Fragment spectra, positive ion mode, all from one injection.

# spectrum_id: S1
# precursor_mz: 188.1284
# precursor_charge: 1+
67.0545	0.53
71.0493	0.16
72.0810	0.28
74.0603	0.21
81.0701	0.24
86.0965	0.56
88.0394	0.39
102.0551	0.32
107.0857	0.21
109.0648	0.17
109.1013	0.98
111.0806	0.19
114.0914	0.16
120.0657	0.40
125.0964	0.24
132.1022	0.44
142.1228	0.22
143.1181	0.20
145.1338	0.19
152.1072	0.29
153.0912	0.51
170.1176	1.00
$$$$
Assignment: Best ion formula, uncertain: C9H18NO3+. RT 0.7 min.
Peak assignments: 67.0545 = C5H7+; 71.0493 = C4H7O+; 72.0810 = C4H10N+; 74.0603 = C3H8NO+; 81.0701 = C6H9+; 86.0965 = C5H12N+; 88.0394 = C3H6NO2+; 102.0551 = C4H8NO2+; 107.0857 = C8H11+; 109.0648 = C7H9O+; 109.1013 = C8H13+; 111.0806 = C7H11O+; 114.0914 = C6H12NO+; 120.0657 = C4H10NO3+; 125.0964 = C8H13O+; 132.1022 = C6H14NO2+; 142.1228 = C8H16NO+; 152.1072 = C9H14NO+; 153.0912 = C9H13O2+; 170.1176 = C9H16NO2+

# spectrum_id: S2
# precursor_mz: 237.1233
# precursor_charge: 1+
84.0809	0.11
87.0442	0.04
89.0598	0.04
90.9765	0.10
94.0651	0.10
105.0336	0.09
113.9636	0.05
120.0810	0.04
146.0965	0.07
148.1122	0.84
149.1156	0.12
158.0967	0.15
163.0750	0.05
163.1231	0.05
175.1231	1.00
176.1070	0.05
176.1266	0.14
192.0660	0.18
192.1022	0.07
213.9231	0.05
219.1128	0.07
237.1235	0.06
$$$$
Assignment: Ion formula C12H17N2O3+; adduct and structure open. RT 0.8 min.
Chance of each structure for C12H18N2O4 [M+H-H2O]+: pyrraline, NC(CCCCn1c(C=O)ccc1CO)C(=O)O 15%; other 85%
Peak assignments: 84.0809 = C5H10N+; 87.0442 = C4H7O2+; 94.0651 = C6H8N+; 105.0336 = C7H5O+; 120.0810 = C8H10N+; 146.0965 = C10H12N+; 148.1122 = C10H14N+; 158.0967 = C11H12N+; 163.0750 = C10H11O2+; 163.1231 = C10H15N2+; 175.1231 = C11H15N2+; 176.1070 = C11H14NO+; 192.0660 = C10H10NO3+; 192.1022 = C11H14NO2+; 219.1128 = C12H15N2O2+; 237.1235 = precursor

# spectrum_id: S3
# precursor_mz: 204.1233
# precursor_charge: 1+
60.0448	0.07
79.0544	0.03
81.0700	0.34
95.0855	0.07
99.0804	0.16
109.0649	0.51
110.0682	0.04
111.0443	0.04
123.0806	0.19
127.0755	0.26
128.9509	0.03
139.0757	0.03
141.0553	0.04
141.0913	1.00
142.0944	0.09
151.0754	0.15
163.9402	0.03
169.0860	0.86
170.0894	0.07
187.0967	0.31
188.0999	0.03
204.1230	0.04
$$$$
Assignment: Ion formula C9H18NO4+; adduct and structure open. RT 0.8 min.
Peak assignments: 81.0700 = C6H9+; 95.0855 = C7H11+; 99.0804 = C6H11O+; 109.0649 = C7H9O+; 111.0443 = C6H7O2+; 123.0806 = C8H11O+; 127.0755 = C7H11O2+; 141.0553 = C7H9O3+; 141.0913 = C8H13O2+; 151.0754 = C9H11O2+; 169.0860 = C9H13O3+; 187.0967 = C9H15O4+; 204.1230 = precursor

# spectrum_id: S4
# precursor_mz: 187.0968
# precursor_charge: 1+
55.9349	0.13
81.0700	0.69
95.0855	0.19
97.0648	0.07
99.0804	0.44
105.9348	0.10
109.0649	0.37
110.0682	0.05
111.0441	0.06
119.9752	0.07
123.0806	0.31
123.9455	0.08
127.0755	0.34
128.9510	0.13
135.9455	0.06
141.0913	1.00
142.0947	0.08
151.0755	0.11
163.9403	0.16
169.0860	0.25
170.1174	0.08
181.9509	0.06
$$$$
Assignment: Ion formula C9H15O4+; adduct and structure open. Co-elutes with S3, which gives this ion as a fragment: possibly formed in the source. RT 0.8 min.
Peak assignments: 81.0700 = C6H9+; 95.0855 = C7H11+; 97.0648 = C6H9O+; 99.0804 = C6H11O+; 109.0649 = C7H9O+; 111.0441 = C6H7O2+; 123.0806 = C8H11O+; 127.0755 = C7H11O2+; 141.0913 = C8H13O2+; 151.0755 = C9H11O2+; 169.0860 = C9H13O3+

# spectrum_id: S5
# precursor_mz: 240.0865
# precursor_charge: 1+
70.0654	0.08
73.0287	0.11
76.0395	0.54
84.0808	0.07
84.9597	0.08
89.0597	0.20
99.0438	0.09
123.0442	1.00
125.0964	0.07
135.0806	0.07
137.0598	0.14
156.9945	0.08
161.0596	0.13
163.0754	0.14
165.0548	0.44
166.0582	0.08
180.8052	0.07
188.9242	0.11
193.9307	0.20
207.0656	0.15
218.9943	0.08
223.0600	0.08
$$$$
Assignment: C11H14NO5+; most likely C11H13NO5 as [M+H]+. No structure assigned. RT 0.8 min.
Chance of each structure for C11H13NO5 [M+H]+: 2-[3-(3,4-dihydroxyphenyl)propanoylamino]acetic acid, O=C(O)CNC(=O)CCc1ccc(O)c(O)c1 (in silico) 20%; other 80%
Peak assignments: 70.0654 = C4H8N+; 73.0287 = C3H5O2+; 76.0395 = C2H6NO2+; 84.0808 = C5H10N+; 89.0597 = C4H9O2+; 99.0438 = C5H7O2+; 123.0442 = C7H7O2+; 125.0964 = C8H13O+; 135.0806 = C9H11O+; 137.0598 = C8H9O2+; 161.0596 = C10H9O2+; 163.0754 = C10H11O2+; 165.0548 = C9H9O3+; 223.0600 = C11H11O5+

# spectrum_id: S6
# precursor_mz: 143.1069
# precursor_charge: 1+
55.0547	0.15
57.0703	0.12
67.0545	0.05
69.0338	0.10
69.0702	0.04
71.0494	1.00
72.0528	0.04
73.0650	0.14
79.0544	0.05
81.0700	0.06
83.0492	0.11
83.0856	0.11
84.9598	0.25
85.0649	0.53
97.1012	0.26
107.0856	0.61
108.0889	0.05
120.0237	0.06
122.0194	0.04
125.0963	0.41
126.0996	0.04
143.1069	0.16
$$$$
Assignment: Ion formula C8H15O2+; adduct and structure open. RT 0.9 min.
Peak assignments: 55.0547 = C4H7+; 57.0703 = C4H9+; 67.0545 = C5H7+; 69.0338 = C4H5O+; 69.0702 = C5H9+; 71.0494 = C4H7O+; 73.0650 = C4H9O+; 79.0544 = C6H7+; 81.0700 = C6H9+; 83.0492 = C5H7O+; 83.0856 = C6H11+; 85.0649 = C5H9O+; 97.1012 = C7H13+; 107.0856 = C8H11+; 125.0963 = C8H13O+; 143.1069 = precursor

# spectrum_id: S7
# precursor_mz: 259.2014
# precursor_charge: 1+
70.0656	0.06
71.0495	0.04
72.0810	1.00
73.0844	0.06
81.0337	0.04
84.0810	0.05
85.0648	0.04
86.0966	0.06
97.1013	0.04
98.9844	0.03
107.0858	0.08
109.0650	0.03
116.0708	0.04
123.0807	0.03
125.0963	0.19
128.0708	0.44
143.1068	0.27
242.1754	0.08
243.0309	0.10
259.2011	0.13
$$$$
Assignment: C13H27N2O3+; most likely C13H26N2O3 as [M+H]+. No structure assigned. RT 0.9 min.
Chance of each structure for C13H26N2O3 [M+H]+: NCCCCNC(=O)CCCCCCCC(=O)O (in silico) 15%; other 85%
Peak assignments: 70.0656 = C4H8N+; 71.0495 = C4H7O+; 72.0810 = C4H10N+; 81.0337 = C5H5O+; 84.0810 = C5H10N+; 86.0966 = C5H12N+; 107.0858 = C8H11+; 125.0963 = C8H13O+; 128.0708 = C6H10NO2+; 143.1068 = C8H15O2+; 242.1754 = C13H24NO3+; 259.2011 = precursor

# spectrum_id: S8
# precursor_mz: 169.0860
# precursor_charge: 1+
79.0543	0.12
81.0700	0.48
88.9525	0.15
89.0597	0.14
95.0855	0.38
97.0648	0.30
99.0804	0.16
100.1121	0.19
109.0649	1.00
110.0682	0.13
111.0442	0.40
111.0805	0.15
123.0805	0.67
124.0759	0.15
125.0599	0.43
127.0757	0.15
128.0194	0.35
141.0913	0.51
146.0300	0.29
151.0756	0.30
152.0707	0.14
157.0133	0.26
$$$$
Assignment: The ion is best explained as C9H13O3+. RT 0.9 min.
Peak assignments: 79.0543 = C6H7+; 81.0700 = C6H9+; 89.0597 = C4H9O2+; 95.0855 = C7H11+; 97.0648 = C6H9O+; 99.0804 = C6H11O+; 109.0649 = C7H9O+; 111.0442 = C6H7O2+; 111.0805 = C7H11O+; 123.0805 = C8H11O+; 125.0599 = C7H9O2+; 127.0757 = C7H11O2+; 141.0913 = C8H13O2+; 151.0756 = C9H11O2+

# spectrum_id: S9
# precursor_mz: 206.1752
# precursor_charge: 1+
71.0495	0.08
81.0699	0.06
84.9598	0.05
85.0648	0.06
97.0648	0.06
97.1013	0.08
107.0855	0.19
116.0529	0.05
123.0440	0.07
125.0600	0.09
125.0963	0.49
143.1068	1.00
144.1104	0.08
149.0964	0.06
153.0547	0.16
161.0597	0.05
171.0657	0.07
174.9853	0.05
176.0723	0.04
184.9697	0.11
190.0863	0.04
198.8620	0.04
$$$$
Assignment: C10H24NO3+; most likely C10H20O3 as [M+NH4]+. No structure assigned. RT 0.9 min.
Peak assignments: 71.0495 = C4H7O+; 81.0699 = C6H9+; 85.0648 = C5H9O+; 97.0648 = C6H9O+; 97.1013 = C7H13+; 107.0855 = C8H11+; 125.0963 = C8H13O+; 143.1068 = C8H15O2+

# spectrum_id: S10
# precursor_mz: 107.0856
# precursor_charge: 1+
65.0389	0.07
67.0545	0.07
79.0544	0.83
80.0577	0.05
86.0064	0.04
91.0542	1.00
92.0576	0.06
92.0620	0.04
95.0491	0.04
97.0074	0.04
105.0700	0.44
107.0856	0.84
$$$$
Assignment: Ion formula C8H11+; adduct and structure open. RT 0.9 min.
Peak assignments: 65.0389 = C5H5+; 67.0545 = C5H7+; 79.0544 = C6H7+; 91.0542 = C7H7+; 107.0856 = precursor

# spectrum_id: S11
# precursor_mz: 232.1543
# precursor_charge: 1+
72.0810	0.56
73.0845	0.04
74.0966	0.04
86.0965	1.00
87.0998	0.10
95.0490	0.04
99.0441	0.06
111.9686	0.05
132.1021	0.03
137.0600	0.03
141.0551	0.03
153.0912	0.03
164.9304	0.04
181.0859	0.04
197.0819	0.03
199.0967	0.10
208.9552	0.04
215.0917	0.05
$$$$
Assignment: Ion formula C11H22NO4+; adduct and structure open. Class: Carboxylic acids and derivatives. RT 0.9 min.
Peak assignments: 72.0810 = C4H10N+; 74.0966 = C4H12N+; 86.0965 = C5H12N+; 99.0441 = C5H7O2+

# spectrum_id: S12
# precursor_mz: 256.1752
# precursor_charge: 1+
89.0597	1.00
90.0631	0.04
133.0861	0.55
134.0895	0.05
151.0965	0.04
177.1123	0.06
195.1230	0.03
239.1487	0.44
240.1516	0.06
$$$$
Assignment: pentaethylene glycol, OCCOCCOCCOCCOCCO; C10H22O6, [M+NH4]+. No standard was run. Class: Organooxygen compounds. RT 0.9 min.
Chance of each structure for C10H22O6 [M+NH4]+: pentaethylene glycol, OCCOCCOCCOCCOCCO 91%; other 9%
Peak assignments: 89.0597 = C4H9O2+ (piece *CCOCCO); 133.0861 = C6H13O3+ (piece *CCOCCOCCO); 151.0965 = C6H15O4+ (piece *OCCOCCOCCO); 177.1123 = C8H17O4+ (piece *CCOCCOCCOCCO); 239.1487 = C10H23O6+

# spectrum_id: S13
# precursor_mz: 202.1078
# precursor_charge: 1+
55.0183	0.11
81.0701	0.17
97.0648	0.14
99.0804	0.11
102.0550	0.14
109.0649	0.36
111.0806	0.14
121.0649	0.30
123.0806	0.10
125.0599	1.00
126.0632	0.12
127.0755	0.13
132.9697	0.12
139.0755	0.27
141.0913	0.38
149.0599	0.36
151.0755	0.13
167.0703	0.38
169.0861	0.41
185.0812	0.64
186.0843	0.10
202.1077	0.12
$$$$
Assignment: Ion formula C9H16NO4+; adduct and structure open. RT 1.0 min.
Peak assignments: 55.0183 = C3H3O+; 81.0701 = C6H9+; 97.0648 = C6H9O+; 99.0804 = C6H11O+; 109.0649 = C7H9O+; 111.0806 = C7H11O+; 121.0649 = C8H9O+; 123.0806 = C8H11O+; 125.0599 = C7H9O2+; 127.0755 = C7H11O2+; 139.0755 = C8H11O2+; 141.0913 = C8H13O2+; 149.0599 = C9H9O2+; 167.0703 = C9H11O3+; 185.0812 = C9H13O4+; 202.1077 = precursor

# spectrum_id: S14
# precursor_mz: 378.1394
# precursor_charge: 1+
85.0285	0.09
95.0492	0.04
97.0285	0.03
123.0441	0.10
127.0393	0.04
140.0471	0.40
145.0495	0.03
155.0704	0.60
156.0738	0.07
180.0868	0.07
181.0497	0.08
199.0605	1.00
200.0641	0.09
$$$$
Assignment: Glucosyringic acid, COc1cc(C(=O)O)cc(OC)c1OC1OC(CO)C(O)C(O)C1O or a close isomer (C15H20O10, [M+NH4]+). Class: Tannins. RT 1.0 min.
Chance of each structure for C15H20O10 [M+NH4]+: Glucosyringic acid, COc1cc(C(=O)O)cc(OC)c1OC1OC(CO)C(O)C(O)C1O 40%; Benzoic acid + 1O, 2MeO, O-Hex, COc1cc(C(=O)OC2OC(CO)C(O)C(O)C2O)cc(OC)c1O 12%; other 48%
Peak assignments: 85.0285 = C4H5O2+; 95.0492 = C6H7O+; 123.0441 = C7H7O2+; 127.0393 = C6H7O3+; 140.0471 = C7H8O3+•; 155.0704 = C8H11O3+; 180.0868 = C6H14NO5+; 181.0497 = C9H9O4+; 199.0605 = C9H11O5+

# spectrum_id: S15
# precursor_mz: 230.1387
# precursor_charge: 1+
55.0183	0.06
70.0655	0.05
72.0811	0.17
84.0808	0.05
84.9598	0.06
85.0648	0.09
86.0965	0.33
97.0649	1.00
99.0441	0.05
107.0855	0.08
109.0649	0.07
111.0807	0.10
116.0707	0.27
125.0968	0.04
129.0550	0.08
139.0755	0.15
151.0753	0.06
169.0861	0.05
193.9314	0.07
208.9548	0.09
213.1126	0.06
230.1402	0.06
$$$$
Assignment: Ion formula C11H20NO4+; adduct and structure open. RT 1.0 min.
Peak assignments: 55.0183 = C3H3O+; 85.0648 = C5H9O+; 97.0649 = C6H9O+; 99.0441 = C5H7O2+; 107.0855 = C8H11+; 109.0649 = C7H9O+; 111.0807 = C7H11O+; 125.0968 = C8H13O+; 129.0550 = C6H9O3+; 139.0755 = C8H11O2+; 151.0753 = C9H11O2+; 169.0861 = C9H13O3+; 213.1126 = C11H17O4+; 230.1402 = precursor

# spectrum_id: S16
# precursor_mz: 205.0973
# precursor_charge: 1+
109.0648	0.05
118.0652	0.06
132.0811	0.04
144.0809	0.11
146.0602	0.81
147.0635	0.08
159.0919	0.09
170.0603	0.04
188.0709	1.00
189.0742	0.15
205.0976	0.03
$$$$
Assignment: Tryptophan, C11H12N2O2, [M+H]+, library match (level 2). SMILES NC(Cc1c[nH]c2ccccc12)C(=O)O The isomer O=C(O)CNCc1c[nH]c2ccccc12 fits about as well. RT 1.1 min.
Peak assignments: 118.0652 = C8H8N+; 132.0811 = C9H10N+; 144.0809 = C10H10N+; 146.0602 = C9H8NO+; 159.0919 = C10H11N2+; 170.0603 = C11H8NO+; 188.0709 = C11H10NO2+; 205.0976 = precursor

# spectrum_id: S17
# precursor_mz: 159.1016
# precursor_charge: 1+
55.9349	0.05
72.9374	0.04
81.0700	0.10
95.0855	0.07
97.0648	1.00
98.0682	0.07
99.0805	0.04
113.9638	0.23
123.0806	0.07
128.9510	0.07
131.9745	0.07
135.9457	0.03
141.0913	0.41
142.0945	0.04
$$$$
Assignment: C8H15O3+; most likely C8H14O3 as [M+H]+. No structure assigned. RT 1.1 min.
Peak assignments: 81.0700 = C6H9+; 95.0855 = C7H11+; 97.0648 = C6H9O+; 123.0806 = C8H11O+; 141.0913 = C8H13O2+

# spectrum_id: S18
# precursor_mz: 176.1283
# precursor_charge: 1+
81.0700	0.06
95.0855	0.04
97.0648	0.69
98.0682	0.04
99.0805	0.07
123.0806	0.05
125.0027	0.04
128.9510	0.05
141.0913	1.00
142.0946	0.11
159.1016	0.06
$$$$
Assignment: C8H18NO3+; most likely C8H14O3 as [M+NH4]+. No structure assigned. RT 1.1 min.
Chance of each structure for C8H14O3 [M+NH4]+: 5-ethyl-5-[(1R)-1-hydroxyethyl]oxolan-2-one, CCC1(C(C)O)CCC(=O)O1 5%; 4-ethyl-5-oxohexanoic acid, CCC(CCC(=O)O)C(C)=O 5%; 6-(1-hydroxyethyl)-5-methyloxan-2-one, CC(O)C1OC(=O)CCC1C 4%; other 86%
Peak assignments: 81.0700 = C6H9+; 97.0648 = C6H9O+; 99.0805 = C6H11O+; 123.0806 = C8H11O+; 141.0913 = C8H13O2+; 159.1016 = C8H15O3+

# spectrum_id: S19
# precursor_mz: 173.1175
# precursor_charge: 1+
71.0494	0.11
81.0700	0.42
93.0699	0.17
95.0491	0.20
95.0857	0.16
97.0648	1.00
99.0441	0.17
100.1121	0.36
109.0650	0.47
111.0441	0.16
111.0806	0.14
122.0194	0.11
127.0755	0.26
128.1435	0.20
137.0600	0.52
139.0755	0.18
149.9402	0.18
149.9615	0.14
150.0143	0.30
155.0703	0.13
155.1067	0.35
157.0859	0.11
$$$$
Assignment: C9H17O3+; most likely C9H16O3 as [M+H]+. No structure assigned. RT 1.3 min.
Peak assignments: 71.0494 = C4H7O+; 81.0700 = C6H9+; 93.0699 = C7H9+; 95.0491 = C6H7O+; 95.0857 = C7H11+; 97.0648 = C6H9O+; 99.0441 = C5H7O2+; 109.0650 = C7H9O+; 111.0441 = C6H7O2+; 111.0806 = C7H11O+; 127.0755 = C7H11O2+; 139.0755 = C8H11O2+; 155.1067 = C9H15O2+; 157.0859 = C8H13O3+

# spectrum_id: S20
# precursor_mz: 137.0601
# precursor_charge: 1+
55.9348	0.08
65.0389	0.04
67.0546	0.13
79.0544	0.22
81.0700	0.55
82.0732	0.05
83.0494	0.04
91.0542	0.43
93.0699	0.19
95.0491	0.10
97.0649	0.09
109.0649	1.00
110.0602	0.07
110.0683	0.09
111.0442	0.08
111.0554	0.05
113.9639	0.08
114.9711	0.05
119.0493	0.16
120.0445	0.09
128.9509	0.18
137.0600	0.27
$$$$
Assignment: Ion formula C8H9O2+; adduct and structure open. RT 1.4 min.
Peak assignments: 67.0546 = C5H7+; 79.0544 = C6H7+; 81.0700 = C6H9+; 83.0494 = C5H7O+; 91.0542 = C7H7+; 93.0699 = C7H9+; 95.0491 = C6H7O+; 109.0649 = C7H9O+; 111.0442 = C6H7O2+; 119.0493 = C8H7O+; 137.0600 = precursor

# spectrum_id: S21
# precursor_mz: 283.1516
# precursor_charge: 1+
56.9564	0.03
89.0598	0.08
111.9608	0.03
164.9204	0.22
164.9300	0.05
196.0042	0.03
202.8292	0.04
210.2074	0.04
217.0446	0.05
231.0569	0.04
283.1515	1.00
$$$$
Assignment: Unknown. RT 1.4 min.

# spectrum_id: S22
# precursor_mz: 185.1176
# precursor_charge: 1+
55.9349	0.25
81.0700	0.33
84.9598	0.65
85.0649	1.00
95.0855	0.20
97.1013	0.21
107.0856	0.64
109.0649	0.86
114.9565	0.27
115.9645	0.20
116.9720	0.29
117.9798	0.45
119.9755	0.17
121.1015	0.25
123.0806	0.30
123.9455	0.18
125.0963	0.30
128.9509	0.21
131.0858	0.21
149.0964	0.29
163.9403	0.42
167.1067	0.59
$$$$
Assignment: C10H17O3+; most likely C10H16O3 as [M+H]+. No structure assigned. RT 1.5 min.
Peak assignments: 81.0700 = C6H9+; 85.0649 = C5H9O+; 95.0855 = C7H11+; 97.1013 = C7H13+; 107.0856 = C8H11+; 109.0649 = C7H9O+; 121.1015 = C9H13+; 123.0806 = C8H11O+; 125.0963 = C8H13O+; 131.0858 = C10H11+; 149.0964 = C10H13O+; 167.1067 = C10H15O2+

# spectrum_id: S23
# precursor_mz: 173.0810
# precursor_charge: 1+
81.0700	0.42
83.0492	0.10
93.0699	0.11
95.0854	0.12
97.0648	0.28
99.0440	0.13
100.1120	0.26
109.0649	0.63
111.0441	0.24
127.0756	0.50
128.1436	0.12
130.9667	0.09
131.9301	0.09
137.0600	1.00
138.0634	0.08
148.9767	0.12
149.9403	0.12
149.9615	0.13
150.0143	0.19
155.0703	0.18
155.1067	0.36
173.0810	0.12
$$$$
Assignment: Ion formula C8H13O4+; adduct and structure open. RT 1.5 min.
Peak assignments: 81.0700 = C6H9+; 83.0492 = C5H7O+; 93.0699 = C7H9+; 95.0854 = C7H11+; 97.0648 = C6H9O+; 99.0440 = C5H7O2+; 109.0649 = C7H9O+; 111.0441 = C6H7O2+; 127.0756 = C7H11O2+; 137.0600 = C8H9O2+; 155.0703 = C8H11O3+; 173.0810 = precursor

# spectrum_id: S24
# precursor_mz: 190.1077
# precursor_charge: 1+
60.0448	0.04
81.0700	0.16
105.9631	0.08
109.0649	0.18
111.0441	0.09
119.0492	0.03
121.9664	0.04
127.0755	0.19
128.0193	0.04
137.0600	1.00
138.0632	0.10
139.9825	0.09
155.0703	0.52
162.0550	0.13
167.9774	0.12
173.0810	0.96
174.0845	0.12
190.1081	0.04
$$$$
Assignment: Ion formula C8H16NO4+; adduct and structure open. RT 1.5 min.
Peak assignments: 81.0700 = C6H9+; 109.0649 = C7H9O+; 111.0441 = C6H7O2+; 127.0755 = C7H11O2+; 137.0600 = C8H9O2+; 155.0703 = C8H11O3+; 173.0810 = C8H13O4+; 190.1081 = precursor

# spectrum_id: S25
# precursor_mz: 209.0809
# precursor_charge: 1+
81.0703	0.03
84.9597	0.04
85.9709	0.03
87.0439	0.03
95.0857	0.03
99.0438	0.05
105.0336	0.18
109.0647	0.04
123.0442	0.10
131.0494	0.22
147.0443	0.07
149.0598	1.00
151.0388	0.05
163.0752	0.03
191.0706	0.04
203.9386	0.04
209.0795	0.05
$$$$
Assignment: Ion formula C11H13O4+; adduct and structure open. RT 1.6 min.
Peak assignments: 99.0438 = C5H7O2+; 105.0336 = C7H5O+; 123.0442 = C7H7O2+; 131.0494 = C9H7O+; 147.0443 = C9H7O2+; 149.0598 = C9H9O2+; 151.0388 = C8H7O3+; 209.0795 = precursor
